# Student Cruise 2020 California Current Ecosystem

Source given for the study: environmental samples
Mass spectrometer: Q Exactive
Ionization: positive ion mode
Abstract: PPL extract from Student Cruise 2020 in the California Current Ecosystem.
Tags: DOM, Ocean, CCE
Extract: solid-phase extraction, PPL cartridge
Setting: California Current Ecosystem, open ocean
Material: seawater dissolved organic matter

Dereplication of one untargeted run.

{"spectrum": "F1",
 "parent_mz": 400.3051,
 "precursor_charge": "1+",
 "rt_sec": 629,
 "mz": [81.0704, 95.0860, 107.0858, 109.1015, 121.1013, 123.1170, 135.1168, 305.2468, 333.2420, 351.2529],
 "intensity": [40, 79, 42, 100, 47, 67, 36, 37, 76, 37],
 "ann": ["C6H9+", "C7H11+", "C8H11+", "C8H13+", "", "C9H15+", "C10H15+", "C20H33O2+", "C21H33O3+", "C21H35O4+"]}
Annotation: The ion is C22H42NO5+.

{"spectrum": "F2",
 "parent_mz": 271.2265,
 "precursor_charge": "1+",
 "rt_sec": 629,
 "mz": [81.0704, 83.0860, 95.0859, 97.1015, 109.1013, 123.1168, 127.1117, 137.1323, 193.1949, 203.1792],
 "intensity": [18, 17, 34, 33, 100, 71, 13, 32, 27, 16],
 "ann": ["C6H9+", "C6H11+", "C7H11+", "C7H13+", "C8H13+", "C9H15+", "C8H15O+", "C10H17+", "C14H25+", "C15H23+"]}
Annotation: The ion is C16H31O3+.

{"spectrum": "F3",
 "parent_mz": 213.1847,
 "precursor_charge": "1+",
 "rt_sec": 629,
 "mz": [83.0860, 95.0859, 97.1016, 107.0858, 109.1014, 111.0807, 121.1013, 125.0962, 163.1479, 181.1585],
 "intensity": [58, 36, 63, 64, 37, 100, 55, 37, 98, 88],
 "ann": ["C6H11+", "C7H11+", "C7H13+", "C8H11+", "C8H13+", "C7H11O+", "", "C8H13O+", "C12H19+", "C12H21O+"]}
Annotation: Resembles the [M+H-H2O]+ spectrum of 3-hydroxylauric acid (CCCCCCCCCC(O)CC(=O)O, m/z 199.1693); the precursor differs by +CH2. (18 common, 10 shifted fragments) That gives C13H25O2+. Reads as one more CH2 (methylated form or homolog). The link is tentative.

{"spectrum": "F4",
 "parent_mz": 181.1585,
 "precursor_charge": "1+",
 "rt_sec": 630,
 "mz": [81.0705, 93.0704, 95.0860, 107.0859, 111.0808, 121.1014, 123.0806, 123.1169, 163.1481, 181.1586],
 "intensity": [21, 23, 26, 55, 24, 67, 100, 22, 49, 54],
 "ann": ["C6H9+", "C7H9+", "C7H11+", "C8H11+", "C7H11O+", "", "", "C9H15+", "C12H19+", "precursor"]}
Annotation: The ion is C12H21O+.

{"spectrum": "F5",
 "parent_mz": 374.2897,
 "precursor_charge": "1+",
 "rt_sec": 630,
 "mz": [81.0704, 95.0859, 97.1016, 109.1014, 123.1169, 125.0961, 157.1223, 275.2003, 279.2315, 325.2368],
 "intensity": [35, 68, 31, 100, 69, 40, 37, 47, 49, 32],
 "ann": ["C6H9+", "C7H11+", "C7H13+", "C8H13+", "C9H15+", "C8H13O+", "C9H17O2+", "C18H27O2+", "C18H31O2+", "C19H33O4+"]}
Annotation: The ion is C20H40NO5+.

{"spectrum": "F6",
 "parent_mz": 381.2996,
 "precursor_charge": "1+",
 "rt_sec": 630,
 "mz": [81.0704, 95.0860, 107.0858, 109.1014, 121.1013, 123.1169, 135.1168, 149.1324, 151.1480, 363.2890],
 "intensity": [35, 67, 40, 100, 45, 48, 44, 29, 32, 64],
 "ann": ["C6H9+", "C7H11+", "C8H11+", "C8H13+", "", "C9H15+", "C10H15+", "C11H17+", "C11H19+", "C23H39O3+"]}
Annotation: The ion is C23H41O4+.

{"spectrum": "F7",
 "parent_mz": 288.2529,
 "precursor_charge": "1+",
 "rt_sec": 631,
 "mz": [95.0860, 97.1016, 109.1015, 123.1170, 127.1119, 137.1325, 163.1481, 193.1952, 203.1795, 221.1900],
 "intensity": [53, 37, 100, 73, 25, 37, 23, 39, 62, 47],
 "ann": ["C7H11+", "C7H13+", "C8H13+", "C9H15+", "C8H15O+", "C10H17+", "", "C14H25+", "C15H23+", "C15H25O+"]}
Annotation: Ion C16H34NO3+, likely [M+NH4]+ of C16H30O3; structure open.

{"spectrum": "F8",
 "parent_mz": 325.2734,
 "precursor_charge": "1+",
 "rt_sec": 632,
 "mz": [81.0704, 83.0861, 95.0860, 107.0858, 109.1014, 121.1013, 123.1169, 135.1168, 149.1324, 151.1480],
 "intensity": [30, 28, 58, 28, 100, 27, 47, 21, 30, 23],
 "ann": ["C6H9+", "C6H11+", "C7H11+", "C8H11+", "C8H13+", "", "C9H15+", "C10H15+", "C11H17+", "C11H19+"]}
Annotation: The ion is C20H37O3+.

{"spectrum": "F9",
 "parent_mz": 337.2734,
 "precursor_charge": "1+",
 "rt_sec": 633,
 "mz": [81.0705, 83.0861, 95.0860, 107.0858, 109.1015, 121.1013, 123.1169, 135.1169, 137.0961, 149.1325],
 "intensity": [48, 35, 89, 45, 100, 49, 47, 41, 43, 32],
 "ann": ["C6H9+", "C6H11+", "C7H11+", "C8H11+", "C8H13+", "", "C9H15+", "C10H15+", "", "C11H17+"]}
Annotation: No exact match. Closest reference: FA 20:2 ([M+H]+ 309.2788), shifted by +27.9949 (+CO). 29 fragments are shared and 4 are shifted. Ion C21H37O3+, neutral C21H36O3. The link is tentative.

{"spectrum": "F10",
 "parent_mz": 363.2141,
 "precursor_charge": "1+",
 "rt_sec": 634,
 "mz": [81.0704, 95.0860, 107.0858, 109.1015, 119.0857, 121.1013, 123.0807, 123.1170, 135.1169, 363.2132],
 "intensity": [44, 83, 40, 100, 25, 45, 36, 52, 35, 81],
 "ann": ["C6H9+", "C7H11+", "C8H11+", "C8H13+", "C9H11+", "", "", "C9H15+", "C10H15+", "precursor"]}
Annotation: Ion C19H32NaO5+, likely [M+Na]+ of C19H32O5; structure open. This ion alone may not settle the call.

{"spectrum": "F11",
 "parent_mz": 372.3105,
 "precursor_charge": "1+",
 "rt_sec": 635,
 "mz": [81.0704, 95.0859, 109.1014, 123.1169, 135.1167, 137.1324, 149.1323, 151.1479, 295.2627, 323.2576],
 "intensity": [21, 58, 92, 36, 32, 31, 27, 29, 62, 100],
 "ann": ["C6H9+", "C7H11+", "C8H13+", "C9H15+", "C10H15+", "C10H17+", "C11H17+", "C11H19+", "C19H35O2+", "C20H35O3+"]}
Annotation: The ion is C21H42NO4+.

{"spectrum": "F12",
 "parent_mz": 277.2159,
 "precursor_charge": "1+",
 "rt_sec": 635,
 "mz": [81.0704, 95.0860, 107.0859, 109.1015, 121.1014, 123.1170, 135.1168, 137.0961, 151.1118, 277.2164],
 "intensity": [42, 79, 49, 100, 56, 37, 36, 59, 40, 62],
 "ann": ["C6H9+", "C7H11+", "C8H11+", "C8H13+", "", "C9H15+", "C10H15+", "", "C10H15O+", "precursor"]}
Annotation: The ion is C18H29O2+.

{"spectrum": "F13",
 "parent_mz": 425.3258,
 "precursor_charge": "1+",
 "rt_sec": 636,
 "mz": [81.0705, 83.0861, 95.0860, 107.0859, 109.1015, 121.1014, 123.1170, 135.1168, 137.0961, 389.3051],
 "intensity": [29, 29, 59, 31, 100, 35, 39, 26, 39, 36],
 "ann": ["C6H9+", "C6H11+", "C7H11+", "C8H11+", "C8H13+", "", "C9H15+", "C10H15+", "", "C25H41O3+"]}
Annotation: The ion is C25H45O5+.

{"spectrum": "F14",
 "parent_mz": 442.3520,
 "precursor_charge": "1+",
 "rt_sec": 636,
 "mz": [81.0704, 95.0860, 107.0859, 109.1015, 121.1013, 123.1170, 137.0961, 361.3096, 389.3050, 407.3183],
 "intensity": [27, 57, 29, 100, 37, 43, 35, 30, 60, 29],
 "ann": ["C6H9+", "C7H11+", "C8H11+", "C8H13+", "", "C9H15+", "", "C24H41O2+", "C25H41O3+", ""]}
Annotation: The ion is C25H48NO5+.

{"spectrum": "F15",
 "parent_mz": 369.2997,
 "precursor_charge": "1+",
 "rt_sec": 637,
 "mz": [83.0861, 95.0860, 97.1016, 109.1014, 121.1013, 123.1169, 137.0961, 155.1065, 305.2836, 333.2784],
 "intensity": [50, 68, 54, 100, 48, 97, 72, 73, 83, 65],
 "ann": ["C6H11+", "C7H11+", "C7H13+", "C8H13+", "", "C9H15+", "", "C9H15O2+", "", "C22H37O2+"]}
Annotation: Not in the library, but it fragments like FA 18:2 offset by +88.0524 = +C4H8O2. 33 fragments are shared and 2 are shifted. So [M+H]+ of C22H40O4. The link is tentative.

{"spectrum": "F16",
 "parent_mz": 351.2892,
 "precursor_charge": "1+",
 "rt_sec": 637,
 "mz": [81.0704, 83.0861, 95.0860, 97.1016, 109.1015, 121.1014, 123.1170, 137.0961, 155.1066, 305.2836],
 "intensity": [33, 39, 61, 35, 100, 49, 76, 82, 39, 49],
 "ann": ["C6H9+", "C6H11+", "C7H11+", "C7H13+", "C8H13+", "", "C9H15+", "", "", ""]}
Annotation: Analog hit: FA 18:2;O | [M+H]+ | delta +54.0470 | +C4H6. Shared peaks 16, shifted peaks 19. Ion C22H39O3+, neutral C22H38O3. Treat the relationship as a lead only.

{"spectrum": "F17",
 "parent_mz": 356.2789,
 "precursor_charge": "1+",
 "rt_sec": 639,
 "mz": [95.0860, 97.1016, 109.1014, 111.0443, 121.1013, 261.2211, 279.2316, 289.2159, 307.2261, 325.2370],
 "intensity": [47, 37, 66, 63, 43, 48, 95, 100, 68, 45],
 "ann": ["C7H11+", "C7H13+", "C8H13+", "C6H7O2+", "", "C18H29O+", "C18H31O2+", "C19H29O2+", "C19H31O3+", "C19H33O4+"]}
Annotation: Ion C20H38NO4+, likely [M+NH4]+ of C20H34O4; structure open.

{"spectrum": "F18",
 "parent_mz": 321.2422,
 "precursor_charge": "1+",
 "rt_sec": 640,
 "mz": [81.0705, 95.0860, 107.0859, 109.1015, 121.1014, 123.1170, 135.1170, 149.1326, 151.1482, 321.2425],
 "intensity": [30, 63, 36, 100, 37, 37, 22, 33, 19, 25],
 "ann": ["C6H9+", "C7H11+", "C8H11+", "C8H13+", "", "C9H15+", "C10H15+", "C11H17+", "C11H19+", "precursor"]}
Annotation: The ion is C20H33O3+.

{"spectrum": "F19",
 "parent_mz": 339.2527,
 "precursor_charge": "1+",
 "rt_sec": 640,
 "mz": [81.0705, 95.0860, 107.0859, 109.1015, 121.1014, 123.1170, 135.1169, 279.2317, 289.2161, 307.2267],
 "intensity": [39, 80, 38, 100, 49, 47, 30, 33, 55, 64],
 "ann": ["C6H9+", "C7H11+", "C8H11+", "C8H13+", "", "C9H15+", "C10H15+", "C18H31O2+", "C19H29O2+", "C19H31O3+"]}
Annotation: The ion is C20H35O4+.

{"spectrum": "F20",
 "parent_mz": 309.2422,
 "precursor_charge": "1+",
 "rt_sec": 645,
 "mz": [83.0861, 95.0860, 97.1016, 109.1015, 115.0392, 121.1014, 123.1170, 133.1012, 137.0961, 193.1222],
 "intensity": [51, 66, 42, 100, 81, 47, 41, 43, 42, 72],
 "ann": ["C6H11+", "C7H11+", "C7H13+", "C8H13+", "C5H7O3+", "", "C9H15+", "", "", "C12H17O2+"]}
Annotation: The ion is C19H33O3+.

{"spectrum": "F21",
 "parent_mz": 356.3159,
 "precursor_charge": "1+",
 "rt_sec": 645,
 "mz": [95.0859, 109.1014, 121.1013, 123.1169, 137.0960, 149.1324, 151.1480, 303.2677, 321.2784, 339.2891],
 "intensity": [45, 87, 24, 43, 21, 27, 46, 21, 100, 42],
 "ann": ["C7H11+", "C8H13+", "", "C9H15+", "", "C11H17+", "C11H19+", "C21H35O+", "C21H37O2+", "C21H39O3+"]}
Annotation: Ion C21H42NO3+, likely [M+NH4]+ of C21H38O3; structure open.

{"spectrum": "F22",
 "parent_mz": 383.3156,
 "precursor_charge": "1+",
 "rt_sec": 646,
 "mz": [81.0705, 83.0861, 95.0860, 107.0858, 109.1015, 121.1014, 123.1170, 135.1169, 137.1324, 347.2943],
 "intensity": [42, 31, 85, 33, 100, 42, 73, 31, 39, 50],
 "ann": ["C6H9+", "C6H11+", "C7H11+", "C8H11+", "C8H13+", "", "C9H15+", "C10H15+", "C10H17+", "C23H39O2+"]}
Annotation: The ion is C23H43O4+.

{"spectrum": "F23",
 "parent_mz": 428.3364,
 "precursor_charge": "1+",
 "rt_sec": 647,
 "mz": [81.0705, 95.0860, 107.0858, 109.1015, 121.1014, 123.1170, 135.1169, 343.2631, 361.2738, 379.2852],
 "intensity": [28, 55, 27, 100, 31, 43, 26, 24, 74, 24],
 "ann": ["C6H9+", "C7H11+", "C8H11+", "C8H13+", "", "C9H15+", "C10H15+", "C23H35O2+", "C23H37O3+", "C23H39O4+"]}
Annotation: The ion is C24H46NO5+.

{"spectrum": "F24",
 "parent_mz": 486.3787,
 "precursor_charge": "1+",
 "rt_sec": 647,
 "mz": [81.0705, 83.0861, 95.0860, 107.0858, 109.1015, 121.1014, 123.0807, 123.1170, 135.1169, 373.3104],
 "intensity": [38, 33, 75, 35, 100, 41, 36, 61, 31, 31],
 "ann": ["C6H9+", "C6H11+", "C7H11+", "C8H11+", "C8H13+", "", "", "C9H15+", "C10H15+", "C25H41O2+"]}
Annotation: Ion C27H52NO6+, likely [M+NH4]+ of C27H48O6; structure open.

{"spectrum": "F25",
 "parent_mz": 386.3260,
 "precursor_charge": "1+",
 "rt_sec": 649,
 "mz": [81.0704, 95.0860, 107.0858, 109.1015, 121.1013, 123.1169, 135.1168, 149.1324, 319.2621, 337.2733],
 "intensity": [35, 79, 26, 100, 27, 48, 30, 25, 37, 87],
 "ann": ["C6H9+", "C7H11+", "C8H11+", "C8H13+", "", "C9H15+", "C10H15+", "C11H17+", "", "C21H37O3+"]}
Annotation: Ion C22H44NO4+, likely [M+NH4]+ of C22H40O4; structure open.

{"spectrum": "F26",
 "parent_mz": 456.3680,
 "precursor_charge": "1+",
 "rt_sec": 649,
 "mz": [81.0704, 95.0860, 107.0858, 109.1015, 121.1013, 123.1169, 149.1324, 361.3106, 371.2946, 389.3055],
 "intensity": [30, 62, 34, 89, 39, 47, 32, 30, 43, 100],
 "ann": ["C6H9+", "C7H11+", "C8H11+", "C8H13+", "", "C9H15+", "C11H17+", "C24H41O2+", "C25H39O2+", "C25H41O3+"]}
Annotation: The ion is C26H50NO5+.

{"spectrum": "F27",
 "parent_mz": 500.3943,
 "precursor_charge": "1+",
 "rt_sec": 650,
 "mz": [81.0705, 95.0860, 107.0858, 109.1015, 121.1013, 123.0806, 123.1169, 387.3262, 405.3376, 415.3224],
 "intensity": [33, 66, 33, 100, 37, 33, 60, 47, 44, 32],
 "ann": ["C6H9+", "C7H11+", "C8H11+", "C8H13+", "", "", "C9H15+", "C26H43O2+", "C26H45O3+", ""]}
Annotation: Ion C28H54NO6+, likely [M+NH4]+ of C28H50O6; structure open.

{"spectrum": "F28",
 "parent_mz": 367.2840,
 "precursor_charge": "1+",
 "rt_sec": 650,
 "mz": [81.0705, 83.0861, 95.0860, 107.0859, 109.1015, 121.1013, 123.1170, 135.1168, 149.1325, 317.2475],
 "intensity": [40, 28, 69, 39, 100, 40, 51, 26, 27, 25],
 "ann": ["C6H9+", "C6H11+", "C7H11+", "C8H11+", "C8H13+", "", "C9H15+", "C10H15+", "C11H17+", ""]}
Annotation: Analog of FA 20:2; mass difference +58.0055, +C2H2O2. 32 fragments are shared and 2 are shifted. Likely C22H38O4, observed as [M+H]+. The scaffold is a hypothesis.

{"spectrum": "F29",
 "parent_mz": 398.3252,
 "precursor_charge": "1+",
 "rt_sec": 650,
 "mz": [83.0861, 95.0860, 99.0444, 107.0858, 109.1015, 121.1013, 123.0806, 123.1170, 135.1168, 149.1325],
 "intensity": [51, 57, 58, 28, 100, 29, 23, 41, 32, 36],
 "ann": ["C6H11+", "C7H11+", "C5H7O2+", "C8H11+", "C8H13+", "", "", "C9H15+", "C10H15+", "C11H17+"]}
Annotation: Ion C23H44NO4+, likely [M+NH4]+ of C23H40O4; structure open.

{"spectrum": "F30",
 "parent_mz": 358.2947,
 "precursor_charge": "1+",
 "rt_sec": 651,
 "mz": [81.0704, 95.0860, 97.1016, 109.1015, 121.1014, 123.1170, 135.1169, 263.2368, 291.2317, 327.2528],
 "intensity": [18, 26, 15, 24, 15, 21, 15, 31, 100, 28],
 "ann": ["C6H9+", "C7H11+", "C7H13+", "C8H13+", "", "C9H15+", "C10H15+", "C18H31O+", "C19H31O2+", "C19H35O4+"]}
Annotation: The ion is C20H40NO4+.

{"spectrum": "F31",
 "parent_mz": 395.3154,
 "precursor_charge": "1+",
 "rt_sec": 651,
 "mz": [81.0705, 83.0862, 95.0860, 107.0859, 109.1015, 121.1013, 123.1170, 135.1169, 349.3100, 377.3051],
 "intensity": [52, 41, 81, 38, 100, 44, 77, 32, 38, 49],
 "ann": ["C6H9+", "C6H11+", "C7H11+", "C8H11+", "C8H13+", "", "C9H15+", "C10H15+", "C23H41O2+", "C24H41O3+"]}
Annotation: The ion is C24H43O4+.

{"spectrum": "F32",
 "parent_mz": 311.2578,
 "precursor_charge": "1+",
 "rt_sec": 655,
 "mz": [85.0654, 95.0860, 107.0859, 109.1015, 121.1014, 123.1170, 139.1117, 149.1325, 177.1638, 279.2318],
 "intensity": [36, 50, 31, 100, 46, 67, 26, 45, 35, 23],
 "ann": ["C5H9O+", "C7H11+", "C8H11+", "C8H13+", "", "C9H15+", "C9H15O+", "C11H17+", "C13H21+", "C18H31O2+"]}
Annotation: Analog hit: FA 18:2;O | [M+H]+ | delta +14.0157 | +CH2. (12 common, 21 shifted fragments) So [M+H]+ of C19H34O3. Likely change: one more CH2 (methylated form or homolog). The formula is firmer than the structure.

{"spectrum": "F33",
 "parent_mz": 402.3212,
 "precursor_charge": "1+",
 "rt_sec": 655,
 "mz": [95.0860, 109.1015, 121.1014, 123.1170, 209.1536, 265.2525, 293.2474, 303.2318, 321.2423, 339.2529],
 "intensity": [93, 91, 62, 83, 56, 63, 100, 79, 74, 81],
 "ann": ["C7H11+", "C8H13+", "", "C9H15+", "C13H21O2+", "C18H33O+", "C19H33O2+", "C20H31O2+", "C20H33O3+", "C20H35O4+"]}
Annotation: Ion C22H44NO5+, likely [M+NH4]+ of C22H40O5; structure open.

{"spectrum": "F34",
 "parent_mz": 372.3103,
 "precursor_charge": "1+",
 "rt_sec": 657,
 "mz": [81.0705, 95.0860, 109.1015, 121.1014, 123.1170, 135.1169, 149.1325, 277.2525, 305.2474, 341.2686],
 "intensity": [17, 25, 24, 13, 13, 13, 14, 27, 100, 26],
 "ann": ["C6H9+", "C7H11+", "C8H13+", "", "C9H15+", "C10H15+", "C11H17+", "C19H33O+", "C20H33O2+", "C20H37O4+"]}
Annotation: The ion is C21H42NO4+.

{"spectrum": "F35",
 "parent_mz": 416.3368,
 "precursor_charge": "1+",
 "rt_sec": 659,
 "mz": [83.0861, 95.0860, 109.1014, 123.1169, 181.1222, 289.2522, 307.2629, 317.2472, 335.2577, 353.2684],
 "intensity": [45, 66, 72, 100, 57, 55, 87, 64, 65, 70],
 "ann": ["C6H11+", "C7H11+", "C8H13+", "C9H15+", "C11H17O2+", "C20H33O+", "C20H35O2+", "C21H33O2+", "C21H35O3+", "C21H37O4+"]}
Annotation: Ion C23H46NO5+, likely [M+NH4]+ of C23H42O5; structure open.

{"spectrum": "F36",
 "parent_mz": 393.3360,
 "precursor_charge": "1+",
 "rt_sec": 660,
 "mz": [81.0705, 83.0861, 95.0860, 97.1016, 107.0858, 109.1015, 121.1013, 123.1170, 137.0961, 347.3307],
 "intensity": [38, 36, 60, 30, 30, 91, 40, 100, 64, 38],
 "ann": ["C6H9+", "C6H11+", "C7H11+", "C7H13+", "C8H11+", "C8H13+", "", "C9H15+", "", ""]}
Annotation: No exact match. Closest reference: MG 18:1 ([M+H-H2O]+ 339.2894), shifted by +54.0470 (+C4H6). (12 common, 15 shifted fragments) Ion formula C25H45O3+. The scaffold is a hypothesis.

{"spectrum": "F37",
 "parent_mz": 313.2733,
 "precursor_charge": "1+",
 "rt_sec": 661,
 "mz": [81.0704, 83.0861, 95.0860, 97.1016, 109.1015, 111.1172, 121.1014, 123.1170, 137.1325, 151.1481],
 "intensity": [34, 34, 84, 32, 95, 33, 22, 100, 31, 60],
 "ann": ["C6H9+", "C6H11+", "C7H11+", "C7H13+", "C8H13+", "C8H15+", "", "C9H15+", "C10H17+", "C11H19+"]}
Annotation: The ion is C19H37O3+.

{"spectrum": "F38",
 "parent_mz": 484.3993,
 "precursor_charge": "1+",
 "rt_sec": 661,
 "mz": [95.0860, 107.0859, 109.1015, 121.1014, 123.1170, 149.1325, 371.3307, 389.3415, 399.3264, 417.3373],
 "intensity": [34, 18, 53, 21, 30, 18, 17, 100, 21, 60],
 "ann": ["C7H11+", "C8H11+", "C8H13+", "", "C9H15+", "C11H17+", "C26H43O+", "C26H45O2+", "C27H43O2+", "C27H45O3+"]}
Annotation: The ion is C28H54NO5+.
